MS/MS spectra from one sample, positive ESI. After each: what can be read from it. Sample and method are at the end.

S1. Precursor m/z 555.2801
high (20-100%) | 93.0701 [C7H9+]; 121.1011 [C9H13+]; 149.0962 [C10H13O+]; 167.1065 [C10H15O2+]; 311.1487 [C16H23O6+]
Assignment: Composition C28H43O11+; not identified further.
Ranked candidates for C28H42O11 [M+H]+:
CC(C)(O)C1CC=C(C(=O)OCC2OC(OCCC=CCC3C(=O)CCC3CC(=O)O)C(O)C(O)C2O)CC1 (28%)
something else (72%)

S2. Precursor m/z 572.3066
high (20-100%) | 81.0703 [C6H9+]; 149.0961 [C10H13O+]; 167.1063 [C10H15O2+]; 311.1485 [C16H23O6+]
mid (5-20%) | 79.0548 [C6H7+]; 93.0701 [C7H9+]; 111.0442 [C6H7O2+]; 121.1008 [C9H13+]; 227.1276 [C12H19O4+]; 293.1385 [C16H21O5+]; 329.1587 [C16H25O7+]
Assignment: Ion C28H46NO11+, likely [M+NH4]+ of C28H42O11; structure open. Class: Saccharolipids.
Ranked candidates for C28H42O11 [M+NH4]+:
CC(C)(O)C1CC=C(C(=O)OCC2OC(OCCC=CCC3C(=O)CCC3CC(=O)O)C(O)C(O)C2O)CC1 (44%)
something else (56%)

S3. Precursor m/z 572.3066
high (20-100%) | 81.0701 [C6H9+]; 121.1009 [C9H13+]; 149.0960 [C10H13O+]; 167.1064 [C10H15O2+]; 311.1484 [C16H23O6+]; 329.1595 [C16H25O7+]
mid (5-20%) | 92.0251; 93.0700 [C7H9+]; 227.1269 [C12H19O4+]; 293.1382 [C16H21O5+]
Assignment: Ion C28H46NO11+, likely [M+NH4]+ of C28H42O11; structure open. Class: Saccharolipids.
Ranked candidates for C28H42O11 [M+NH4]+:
CC(C)(O)C1CC=C(C(=O)OCC2OC(OCCC=CCC3C(=O)CCC3CC(=O)O)C(O)C(O)C2O)CC1 (44%)
something else (56%)

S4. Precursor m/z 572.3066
high (20-100%) | 81.0703 [C6H9+]; 92.0293; 149.0962 [C10H13O+]; 167.1068 [C10H15O2+]; 311.1485 [C16H23O6+]; 329.1591 [C16H25O7+]
Assignment: Ion C28H46NO11+, likely [M+NH4]+ of C28H42O11; structure open. Class: Saccharolipids.
Ranked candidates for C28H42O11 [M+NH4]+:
CC(C)(O)C1CC=C(C(=O)OCC2OC(OCCC=CCC3C(=O)CCC3CC(=O)O)C(O)C(O)C2O)CC1 (44%)
something else (56%)

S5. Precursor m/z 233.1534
high (20-100%) | 159.1167 [C12H15+ loss of C3H6O2]; 187.1478 [C14H19+ loss of CH2O2]; 233.1532 [C15H21O2+ (precursor)]
mid (5-20%) | 61.0113; 62.0191; 81.0704 [C6H9+]; 105.0702 [C8H9+]; 131.0852 [C10H11+]; 145.1009 [C11H13+ loss of C4H8O2]; 150.9511; 157.1013 [C12H13+ loss of C3H8O2]; 168.9614; 177.0906 [C11H13O2+ loss of C4H8]
low (0-5%) | 79.0216; 117.0698; 215.1430 [C15H19O+ loss of H2O]
Assignment: Composition C15H21O2+; not identified further.

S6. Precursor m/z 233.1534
high (20-100%) | 159.1166 [C12H15+ loss of C3H6O2]; 187.1478 [C14H19+ loss of CH2O2]; 233.1531 [C15H21O2+ (precursor)]
mid (5-20%) | 61.0113; 62.0190; 131.0854 [C10H11+]; 145.1012 [C11H13+ loss of C4H8O2]; 150.9508; 168.9613
low (0-5%) | 81.0702 [C6H9+]; 84.9599; 117.0696 [C9H9+]; 157.1011 [C12H13+ loss of C3H8O2]; 177.0909 [C11H13O2+ loss of C4H8]; 209.9650; 215.1432
Assignment: Composition C15H21O2+; not identified further.

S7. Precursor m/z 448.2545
high (20-100%) | 107.0856 [C8H11+]; 131.0857 [C10H11+]; 205.1588 [C14H21O+]; 223.1686 [C14H23O2+]; 251.1645 [C15H23O3+]; 269.1744 [C15H25O4+]
Assignment: Ion C21H38NO9+, likely [M+NH4]+ of C21H34O9; structure open.

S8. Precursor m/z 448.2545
high (20-100%) | 107.0856 [C8H11+]; 205.1589 [C14H21O+]; 223.1699 [C14H23O2+]; 233.1532 [C15H21O2+]; 251.1647 [C15H23O3+]; 269.1744 [C15H25O4+]
Assignment: Ion C21H38NO9+, likely [M+NH4]+ of C21H34O9; structure open.

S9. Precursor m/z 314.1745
high (20-100%) | 314.1744 [C19H24NO3+ (precursor)]
mid (5-20%) | 70.0657 [C4H8N+]; 189.0907 [C12H13O2+]; 296.1637 [C19H22NO2+ loss of H2O]
low (0-5%) | 126.0911 [C7H12NO+]
Assignment: Composition C19H24NO3+; not identified further.

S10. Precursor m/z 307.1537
high (20-100%) | 145.1010 [C11H13+]; 173.0960 [C12H13O+]; 173.1322 [C13H17+]; 201.1270 [C14H17O+]; 229.1224 [C15H17O2+ loss of C2H6O3]; 247.1325 [C15H19O3+ loss of C2H4O2]
mid (5-20%) | 92.0288; 107.0857 [C8H11+]; 119.0855 [C9H11+]; 123.0803 [C8H11O+]; 131.0853 [C10H11+]; 135.0807 [C9H11O+]; 157.1015 [C12H13+]; 159.0810 [C11H11O+]; 159.1167 [C12H15+]; 183.1164 [C14H15+]; 219.1383 [C14H19O2+ loss of C3H4O3]
low (0-5%) | 109.0648 [C7H9O+]
Assignment: Composition C17H23O5+; not identified further. Class: Prenol lipids.

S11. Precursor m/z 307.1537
high (20-100%) | 145.1010 [C11H13+]; 173.0959 [C12H13O+]; 201.1271 [C14H17O+]; 229.1216 [C15H17O2+ loss of C2H6O3]; 247.1324 [C15H19O3+ loss of C2H4O2]
mid (5-20%) | 105.0696 [C8H9+]; 119.0852 [C9H11+]; 123.0801 [C8H11O+]; 131.0852 [C10H11+]; 135.0805 [C9H11O+]; 143.0854 [C11H11+]; 159.0802 [C11H11O+]; 159.1172 [C12H15+]; 173.1320 [C13H17+]; 183.1165 [C14H15+]; 187.1116 [C13H15O+]; 219.1377 [C14H19O2+ loss of C3H4O3]; 247.1066
Assignment: Composition C17H23O5+; not identified further. Class: Prenol lipids.

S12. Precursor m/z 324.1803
high (20-100%) | 173.0961 [C12H13O+]; 201.1271 [C14H17O+]; 247.1325 [C15H19O3+ loss of C2H7NO2]
mid (5-20%) | 131.0850 [C10H11+]; 145.1009 [C11H13+]; 173.1321 [C13H17+]; 183.1169 [C14H15+]; 219.1367; 229.1218 [C15H17O2+ loss of C2H9NO3]; 307.1544 [C17H23O5+ loss of NH3]
low (0-5%) | 123.0802; 159.0799 [C11H11O+]; 159.1164 [C12H15+]
Assignment: Composition C17H26NO5+; not identified further. Class: Prenol lipids.
